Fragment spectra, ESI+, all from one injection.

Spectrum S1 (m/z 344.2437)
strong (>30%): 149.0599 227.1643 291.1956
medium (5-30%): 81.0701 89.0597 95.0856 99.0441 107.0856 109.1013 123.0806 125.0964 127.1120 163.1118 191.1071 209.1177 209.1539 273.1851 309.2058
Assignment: Likely formula C18H30O5 ([M+NH4]+, ion C18H34NO5+). Confidence 0.97. Eluted at 3.9 min.
Assigned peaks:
- 81.0701 C6H9+
- 95.0856 C7H11+
- 99.0441 C5H7O2+
- 107.0856 C8H11+
- 109.1013 C8H13+
- 123.0806 C8H11O+
- 125.0964 C8H13O+
- 127.1120 C8H15O+
- 149.0599 C9H9O2+ (loss of C9H25NO3)
- 163.1118 C11H15O+ (loss of C7H19NO4)
- 209.1539 C13H21O2+ (loss of C5H13NO3)
- 227.1643 C13H23O3+ (loss of C5H11NO2)
- 273.1851 C18H25O2+ (loss of H9NO3)
- 291.1956 C18H27O3+ (loss of 2 H2O + NH3)
- 309.2058 C18H29O4+ (loss of H2O + NH3)

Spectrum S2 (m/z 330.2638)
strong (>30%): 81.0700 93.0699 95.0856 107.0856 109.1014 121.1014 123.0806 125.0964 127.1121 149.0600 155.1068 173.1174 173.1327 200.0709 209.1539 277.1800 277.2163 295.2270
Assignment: Likely formula C18H32O4 ([M+NH4]+, ion C18H36NO4+). Confidence 1.00. Eluted at 3.9 min.
Assigned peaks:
- 81.0700 C6H9+
- 93.0699 C7H9+
- 95.0856 C7H11+
- 107.0856 C8H11+
- 109.1014 C8H13+
- 121.1014 C9H13+
- 123.0806 C8H11O+
- 125.0964 C8H13O+
- 127.1121 C8H15O+
- 149.0600 C9H9O2+ (loss of C9H27NO2)
- 155.1068 C9H15O2+ (loss of C9H21NO2)
- 173.1174 C9H17O3+ (loss of C9H19NO)
- 173.1327 C13H17+ (loss of C5H19NO4)
- 277.2163 C18H29O2+ (loss of 2 H2O + NH3)
- 295.2270 C18H31O3+ (loss of H2O + NH3)

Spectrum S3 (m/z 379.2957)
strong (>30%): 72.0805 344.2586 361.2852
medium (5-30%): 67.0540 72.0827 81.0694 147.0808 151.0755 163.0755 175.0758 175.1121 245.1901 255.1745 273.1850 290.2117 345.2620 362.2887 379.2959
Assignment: Likely formula C22H38N2O3 ([M+H]+, ion C22H39N2O3+). Confidence 0.89. Eluted at 4.0 min.
Assigned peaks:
- 67.0540 C5H7+
- 72.0805 C4H10N+
- 81.0694 C6H9+
- 147.0808 C10H11O+
- 151.0755 C9H11O2+
- 163.0755 C10H11O2+
- 175.0758 C11H11O2+
- 175.1121 C12H15O+
- 245.1901 C17H25O+ (loss of C5H14N2O2)
- 290.2117 C18H28NO2+ (loss of C4H11NO)
- 344.2586 C22H34NO2+ (loss of H2O + NH3)
- 361.2852 C22H37N2O2+ (loss of H2O)
- 379.2959 C22H39N2O3+ precursor

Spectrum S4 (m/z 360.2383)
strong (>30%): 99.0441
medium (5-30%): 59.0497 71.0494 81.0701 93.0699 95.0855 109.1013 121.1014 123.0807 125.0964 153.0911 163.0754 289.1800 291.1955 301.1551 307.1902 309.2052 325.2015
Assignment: Likely formula C18H30O6 ([M+NH4]+, ion C18H34NO6+). Confidence 0.95. Eluted at 4.0 min.
Assigned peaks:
- 59.0497 C3H7O+
- 71.0494 C4H7O+
- 81.0701 C6H9+
- 93.0699 C7H9+
- 95.0855 C7H11+
- 99.0441 C5H7O2+
- 109.1013 C8H13+
- 121.1014 C9H13+
- 123.0807 C8H11O+
- 125.0964 C8H13O+
- 153.0911 C9H13O2+
- 163.0754 C10H11O2+ (loss of C8H23NO4)
- 289.1800 C18H25O3+ (loss of H9NO3)
- 307.1902 C18H27O4+ (loss of 2 H2O + NH3)
- 325.2015 C18H29O5+ (loss of H2O + NH3)

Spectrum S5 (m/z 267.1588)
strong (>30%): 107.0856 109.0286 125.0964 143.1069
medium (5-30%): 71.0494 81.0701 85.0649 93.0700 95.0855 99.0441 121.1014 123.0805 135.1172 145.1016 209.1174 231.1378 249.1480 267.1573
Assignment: Composition C15H23O4+; not identified further. Confidence 0.99. Eluted at 4.0 min.
Assigned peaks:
- 71.0494 C4H7O+ (loss of C11H16O3)
- 81.0701 C6H9+ (loss of C9H14O4)
- 85.0649 C5H9O+ (loss of C10H14O3)
- 93.0700 C7H9+ (loss of C8H14O4)
- 95.0855 C7H11+ (loss of C8H12O4)
- 99.0441 C5H7O2+ (loss of C10H16O2)
- 107.0856 C8H11+ (loss of C7H12O4)
- 109.0286 C6H5O2+ (loss of C9H18O2)
- 121.1014 C9H13+ (loss of C6H10O4)
- 123.0805 C8H11O+ (loss of C7H12O3)
- 125.0964 C8H13O+ (loss of C7H10O3)
- 135.1172 C10H15+ (loss of C5H8O4)
- 143.1069 C8H15O2+ (loss of C7H8O2)
- 145.1016 C11H13+ (loss of C4H10O4)
- 209.1174 C12H17O3+ (loss of C3H6O)
- 231.1378 C15H19O2+ (loss of 2 H2O)
- 249.1480 C15H21O3+ (loss of H2O)
- 267.1573 C15H23O4+ precursor

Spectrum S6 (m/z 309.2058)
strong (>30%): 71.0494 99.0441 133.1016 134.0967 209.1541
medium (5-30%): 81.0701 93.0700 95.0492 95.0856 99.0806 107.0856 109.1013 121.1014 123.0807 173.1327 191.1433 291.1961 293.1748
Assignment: Tentative composition C18H29O4+. Confidence 0.88. Eluted at 4.0 min.
Assigned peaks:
- 71.0494 C4H7O+
- 81.0701 C6H9+
- 93.0700 C7H9+
- 95.0492 C6H7O+
- 95.0856 C7H11+
- 99.0441 C5H7O2+
- 99.0806 C6H11O+
- 107.0856 C8H11+
- 109.1013 C8H13+
- 121.1014 C9H13+ (loss of C9H16O4)
- 123.0807 C8H11O+ (loss of C10H18O3)
- 133.1016 C10H13+ (loss of C8H16O4)
- 173.1327 C13H17+ (loss of C5H12O4)
- 191.1433 C13H19O+ (loss of C5H10O3)
- 209.1541 C13H21O2+ (loss of C5H8O2)
- 291.1961 C18H27O3+ (loss of H2O)
- 293.1748 C17H25O4+ (loss of CH4)

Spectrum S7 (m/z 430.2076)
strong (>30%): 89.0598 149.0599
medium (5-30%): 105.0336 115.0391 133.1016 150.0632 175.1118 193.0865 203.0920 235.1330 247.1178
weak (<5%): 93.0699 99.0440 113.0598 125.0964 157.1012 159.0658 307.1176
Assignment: Likely formula C20H28O9 ([M+NH4]+, ion C20H32NO9+). Class: Benzene and substituted derivatives. Confidence 0.95. Eluted at 4.0 min.
Assigned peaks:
- 89.0598 C4H9O2+
- 99.0440 C5H7O2+
- 105.0336 C7H5O+
- 113.0598 C6H9O2+
- 115.0391 C5H7O3+
- 125.0964 C8H13O+
- 133.1016 C10H13+
- 149.0599 C9H9O2+
- 159.0658 C7H11O4+
- 175.1118 C12H15O+
- 193.0865 C11H13O3+
- 203.0920 C9H15O5+
- 235.1330 C14H19O3+ (loss of C6H13NO6)
- 247.1178 C11H19O6+ (loss of C9H13NO3)
Chance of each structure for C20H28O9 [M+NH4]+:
- O=C(CCCC(=O)OCCOCCOC(=O)c1ccccc1)OCCOCCO (in silico) (12%)
- not listed (88%)

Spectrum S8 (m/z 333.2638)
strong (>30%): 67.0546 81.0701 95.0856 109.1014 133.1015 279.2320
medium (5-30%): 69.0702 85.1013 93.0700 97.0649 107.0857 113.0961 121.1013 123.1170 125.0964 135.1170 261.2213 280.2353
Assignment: Likely formula C18H36O5 ([M+H]+, ion C18H37O5+). Class: Fatty Acyls. Confidence 0.97. Eluted at 4.0 min.
Assigned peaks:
- 67.0546 C5H7+
- 69.0702 C5H9+
- 81.0701 C6H9+
- 85.1013 C6H13+
- 93.0700 C7H9+
- 95.0856 C7H11+
- 97.0649 C6H9O+
- 107.0857 C8H11+
- 109.1014 C8H13+
- 113.0961 C7H13O+
- 121.1013 C9H13+
- 123.1170 C9H15+
- 125.0964 C8H13O+
- 133.1015 C10H13+
- 135.1170 C10H15+ (loss of C8H22O5)
- 261.2213 C18H29O+ (loss of H8O4)
- 279.2320 C18H31O2+ (loss of 3 H2O)
Chance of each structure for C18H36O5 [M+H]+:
- CCCCCC(O)C(O)CC(O)CCCCCCCCC(=O)O (in silico) (5%)
- 9,10,13-trihydroxystearic acid, CCCCCC(O)CCC(O)C(O)CCCCCCCC(=O)O (4%)
- 9,12,13-trihydroxyoctadecanoic acid, CCCCCC(O)C(O)CCC(O)CCCCCCCC(=O)O (in silico) (3%)
- not listed (88%)

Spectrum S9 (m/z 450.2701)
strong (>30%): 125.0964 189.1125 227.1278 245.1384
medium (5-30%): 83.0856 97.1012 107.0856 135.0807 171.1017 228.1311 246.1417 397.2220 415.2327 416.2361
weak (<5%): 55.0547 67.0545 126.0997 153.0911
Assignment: Tentative composition C21H40NO9+. Eluted at 4.0 min.
Assigned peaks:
- 55.0547 C4H7+
- 83.0856 C6H11+
- 97.1012 C7H13+
- 107.0856 C8H11+
- 125.0964 C8H13O+
- 135.0807 C9H11O+
- 153.0911 C9H13O2+
- 171.1017 C9H15O3+
- 189.1125 C9H17O4+
- 227.1278 C12H19O4+
- 245.1384 C12H21O5+
- 397.2220 C21H33O7+ (loss of 2 H2O + NH3)
- 415.2327 C21H35O8+ (loss of H2O + NH3)

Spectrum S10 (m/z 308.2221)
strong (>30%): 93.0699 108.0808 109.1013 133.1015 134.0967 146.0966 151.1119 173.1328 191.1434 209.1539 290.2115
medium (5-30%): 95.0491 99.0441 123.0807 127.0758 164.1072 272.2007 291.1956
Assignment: Composition C18H30NO3+; not identified further. Confidence 0.98. Eluted at 4.0 min.
Assigned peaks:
- 93.0699 C7H9+
- 95.0491 C6H7O+
- 99.0441 C5H7O2+
- 108.0808 C7H10N+
- 109.1013 C8H13+ (loss of C10H17NO3)
- 123.0807 C8H11O+ (loss of C10H19NO2)
- 127.0758 C7H11O2+ (loss of C11H19NO)
- 133.1015 C10H13+ (loss of C8H17NO3)
- 134.0967 C9H12N+ (loss of C9H18O3)
- 146.0966 C10H12N+ (loss of C8H18O3)
- 151.1119 C10H15O+ (loss of C8H15NO2)
- 164.1072 C10H14NO+ (loss of C8H16O2)
- 173.1328 C13H17+ (loss of C5H13NO3)
- 191.1434 C13H19O+ (loss of C5H11NO2)
- 209.1539 C13H21O2+ (loss of C5H9NO)
- 272.2007 C18H26NO+ (loss of 2 H2O)
- 290.2115 C18H28NO2+ (loss of H2O)
- 291.1956 C18H27O3+ (loss of NH3)

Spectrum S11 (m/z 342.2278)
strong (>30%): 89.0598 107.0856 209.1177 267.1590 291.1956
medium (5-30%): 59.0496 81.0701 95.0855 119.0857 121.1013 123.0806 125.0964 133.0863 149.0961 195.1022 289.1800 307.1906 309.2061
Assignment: Composition C18H32NO5+; not identified further. Confidence 1.00. Eluted at 4.0 min.
Assigned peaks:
- 59.0496 C3H7O+
- 81.0701 C6H9+
- 95.0855 C7H11+
- 107.0856 C8H11+
- 119.0857 C9H11+
- 121.1013 C9H13+
- 123.0806 C8H11O+
- 125.0964 C8H13O+
- 149.0961 C10H13O+ (loss of C8H19NO4)
- 195.1022 C11H15O3+ (loss of C7H17NO2)
- 209.1177 C12H17O3+ (loss of C6H15NO2)
- 267.1590 C15H23O4+ (loss of C3H9NO)
- 289.1800 C18H25O3+ (loss of 2 H2O + NH3)
- 307.1906 C18H27O4+ (loss of H2O + NH3)

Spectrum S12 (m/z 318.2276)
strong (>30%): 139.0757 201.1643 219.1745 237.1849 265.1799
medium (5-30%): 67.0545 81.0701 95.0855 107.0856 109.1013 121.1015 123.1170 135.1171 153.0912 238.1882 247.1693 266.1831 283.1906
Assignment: Composition C16H32NO5+; not identified further. Confidence 1.00. Eluted at 4.0 min.
Assigned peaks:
- 67.0545 C5H7+
- 81.0701 C6H9+
- 95.0855 C7H11+
- 107.0856 C8H11+
- 109.1013 C8H13+
- 121.1015 C9H13+ (loss of C7H19NO5)
- 123.1170 C9H15+ (loss of C7H17NO5)
- 135.1171 C10H15+ (loss of C6H17NO5)
- 139.0757 C8H11O2+ (loss of C8H21NO3)
- 153.0912 C9H13O2+ (loss of C7H19NO3)
- 201.1643 C15H21+ (loss of CH11NO5)
- 219.1745 C15H23O+ (loss of CH9NO4)
- 237.1849 C15H25O2+ (loss of CH7NO3)
- 247.1693 C16H23O2+ (loss of H9NO3)
- 265.1799 C16H25O3+ (loss of 2 H2O + NH3)
- 283.1906 C16H27O4+ (loss of H2O + NH3)

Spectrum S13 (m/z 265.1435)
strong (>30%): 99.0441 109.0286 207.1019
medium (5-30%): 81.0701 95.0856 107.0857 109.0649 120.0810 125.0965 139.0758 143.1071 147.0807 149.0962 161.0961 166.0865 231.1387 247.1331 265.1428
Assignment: Formula only (level 4): ion C15H21O4+; adduct uncertain. Eluted at 4.1 min.
Assigned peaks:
- 81.0701 C6H9+ (loss of C9H12O4)
- 95.0856 C7H11+ (loss of C8H10O4)
- 99.0441 C5H7O2+ (loss of C10H14O2)
- 107.0857 C8H11+ (loss of C7H10O4)
- 109.0286 C6H5O2+ (loss of C9H16O2)
- 109.0649 C7H9O+ (loss of C8H12O3)
- 125.0965 C8H13O+ (loss of C7H8O3)
- 139.0758 C8H11O2+ (loss of C7H10O2)
- 143.1071 C8H15O2+ (loss of C7H6O2)
- 147.0807 C10H11O+ (loss of C5H10O3)
- 149.0962 C10H13O+ (loss of C5H8O3)
- 161.0961 C11H13O+ (loss of C4H8O3)
- 207.1019 C12H15O3+ (loss of C3H6O)
- 247.1331 C15H19O3+ (loss of H2O)
- 265.1428 C15H21O4+ precursor

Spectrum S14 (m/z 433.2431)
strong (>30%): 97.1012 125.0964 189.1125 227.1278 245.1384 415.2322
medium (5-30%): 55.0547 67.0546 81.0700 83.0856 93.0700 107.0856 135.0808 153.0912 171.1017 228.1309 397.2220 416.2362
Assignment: Tentative composition C21H37O9+. Eluted at 4.1 min.
Assigned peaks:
- 55.0547 C4H7+
- 67.0546 C5H7+
- 81.0700 C6H9+
- 83.0856 C6H11+
- 93.0700 C7H9+
- 97.1012 C7H13+
- 107.0856 C8H11+
- 125.0964 C8H13O+
- 135.0808 C9H11O+
- 153.0912 C9H13O2+
- 171.1017 C9H15O3+
- 189.1125 C9H17O4+
- 227.1278 C12H19O4+
- 245.1384 C12H21O5+ (loss of C9H16O4)
- 397.2220 C21H33O7+ (loss of 2 H2O)
- 415.2322 C21H35O8+ (loss of H2O)

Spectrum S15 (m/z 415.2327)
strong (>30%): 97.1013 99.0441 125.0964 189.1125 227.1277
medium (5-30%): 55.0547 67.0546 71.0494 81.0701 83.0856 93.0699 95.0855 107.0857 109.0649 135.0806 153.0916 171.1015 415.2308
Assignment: Composition C21H35O8+; not identified further. Confidence 0.94. Eluted at 4.1 min.
Assigned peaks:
- 55.0547 C4H7+
- 67.0546 C5H7+
- 71.0494 C4H7O+
- 81.0701 C6H9+
- 83.0856 C6H11+
- 93.0699 C7H9+
- 95.0855 C7H11+
- 97.1013 C7H13+
- 99.0441 C5H7O2+
- 107.0857 C8H11+
- 109.0649 C7H9O+
- 125.0964 C8H13O+
- 135.0806 C9H11O+
- 153.0916 C9H13O2+
- 171.1015 C9H15O3+
- 189.1125 C9H17O4+
- 227.1277 C12H19O4+ (loss of C9H16O4)
- 415.2308 C21H35O8+ precursor

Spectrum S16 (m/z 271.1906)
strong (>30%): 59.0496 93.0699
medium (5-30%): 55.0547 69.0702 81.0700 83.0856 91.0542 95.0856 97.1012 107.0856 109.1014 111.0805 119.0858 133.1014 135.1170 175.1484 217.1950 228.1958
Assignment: Likely formula C15H26O4 ([M+H]+, ion C15H27O4+). Confidence 0.91. Eluted at 4.1 min.
Assigned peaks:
- 55.0547 C4H7+
- 59.0496 C3H7O+
- 69.0702 C5H9+
- 81.0700 C6H9+ (loss of C9H18O4)
- 83.0856 C6H11+ (loss of C9H16O4)
- 91.0542 C7H7+ (loss of C8H20O4)
- 93.0699 C7H9+ (loss of C8H18O4)
- 95.0856 C7H11+ (loss of C8H16O4)
- 97.1012 C7H13+ (loss of C8H14O4)
- 107.0856 C8H11+ (loss of C7H16O4)
- 109.1014 C8H13+ (loss of C7H14O4)
- 111.0805 C7H11O+ (loss of C8H16O3)
- 119.0858 C9H11+ (loss of C6H16O4)
- 133.1014 C10H13+ (loss of C5H14O4)
- 135.1170 C10H15+ (loss of C5H12O4)
- 175.1484 C13H19+ (loss of C2H8O4)

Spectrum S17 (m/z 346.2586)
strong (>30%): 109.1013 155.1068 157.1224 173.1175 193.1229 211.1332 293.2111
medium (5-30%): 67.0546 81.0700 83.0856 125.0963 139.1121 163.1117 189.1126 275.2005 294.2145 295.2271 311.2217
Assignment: Likely formula C18H32O5 ([M+NH4]+, ion C18H36NO5+). Confidence 0.98. Eluted at 4.1 min.
Assigned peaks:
- 67.0546 C5H7+
- 81.0700 C6H9+
- 83.0856 C6H11+
- 109.1013 C8H13+
- 125.0963 C8H13O+
- 139.1121 C9H15O+
- 155.1068 C9H15O2+ (loss of C9H21NO3)
- 157.1224 C9H17O2+ (loss of C9H19NO3)
- 163.1117 C11H15O+ (loss of C7H21NO4)
- 173.1175 C9H17O3+ (loss of C9H19NO2)
- 189.1126 C9H17O4+ (loss of C9H19NO)
- 275.2005 C18H27O2+ (loss of H9NO3)
- 293.2111 C18H29O3+ (loss of 2 H2O + NH3)
- 311.2217 C18H31O4+ (loss of H2O + NH3)

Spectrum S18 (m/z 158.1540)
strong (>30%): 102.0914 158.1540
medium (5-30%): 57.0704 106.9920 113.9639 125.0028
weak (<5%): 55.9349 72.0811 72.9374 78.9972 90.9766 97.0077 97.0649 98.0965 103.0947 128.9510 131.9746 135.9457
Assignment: Composition C9H20NO+; not identified further. Confidence 1.00. Eluted at 4.1 min.
Assigned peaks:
- 57.0704 C4H9+ (loss of C5H11NO)
- 72.0811 C4H10N+ (loss of C5H10O)
- 102.0914 C5H12NO+ (loss of C4H8)
- 158.1540 C9H20NO+ precursor

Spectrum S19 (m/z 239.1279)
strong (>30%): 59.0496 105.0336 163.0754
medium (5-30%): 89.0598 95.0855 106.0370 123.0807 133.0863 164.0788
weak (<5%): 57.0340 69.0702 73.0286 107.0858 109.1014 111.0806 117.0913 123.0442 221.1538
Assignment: Likely formula C13H18O4 ([M+H]+, ion C13H19O4+). Class: Benzene and substituted derivatives. Confidence 0.97. Eluted at 4.1 min.
Assigned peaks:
- 59.0496 C3H7O+ (loss of C10H12O3)
- 73.0286 C3H5O2+ (loss of C10H14O2)
- 89.0598 C4H9O2+ (loss of C9H10O2)
- 95.0855 C7H11+ (loss of C6H8O4)
- 105.0336 C7H5O+ (loss of C6H14O3)
- 123.0807 C8H11O+ (loss of C5H8O3)
- 133.0863 C6H13O3+ (loss of C7H6O)
- 163.0754 C10H11O2+ (loss of C3H8O2)
Chance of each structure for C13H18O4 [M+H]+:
- 1-(2-hydroxypropoxy)propan-2-yl benzoate, CC(O)COCC(C)OC(=O)c1ccccc1 (10%)
- not listed (90%)

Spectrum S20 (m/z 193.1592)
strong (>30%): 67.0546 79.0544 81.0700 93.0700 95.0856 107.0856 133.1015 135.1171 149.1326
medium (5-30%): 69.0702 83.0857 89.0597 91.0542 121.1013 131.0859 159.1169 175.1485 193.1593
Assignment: Composition C13H21O+; not identified further. May be an in-source fragment. Confidence 0.98. Eluted at 4.1 min.
Assigned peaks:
- 67.0546 C5H7+ (loss of C8H14O)
- 69.0702 C5H9+ (loss of C8H12O)
- 79.0544 C6H7+ (loss of C7H14O)
- 81.0700 C6H9+ (loss of C7H12O)
- 83.0857 C6H11+ (loss of C7H10O)
- 91.0542 C7H7+ (loss of C6H14O)
- 93.0700 C7H9+ (loss of C6H12O)
- 95.0856 C7H11+ (loss of C6H10O)
- 107.0856 C8H11+ (loss of C5H10O)
- 121.1013 C9H13+ (loss of C4H8O)
- 131.0859 C10H11+ (loss of C3H10O)
- 133.1015 C10H13+ (loss of C3H8O)
- 135.1171 C10H15+ (loss of C3H6O)
- 149.1326 C11H17+ (loss of C2H4O)
- 159.1169 C12H15+ (loss of CH6O)
- 175.1485 C13H19+ (loss of H2O)
- 193.1593 C13H21O+ precursor

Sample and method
Species: Homo sapiens
Instrument: Q Exactive
Study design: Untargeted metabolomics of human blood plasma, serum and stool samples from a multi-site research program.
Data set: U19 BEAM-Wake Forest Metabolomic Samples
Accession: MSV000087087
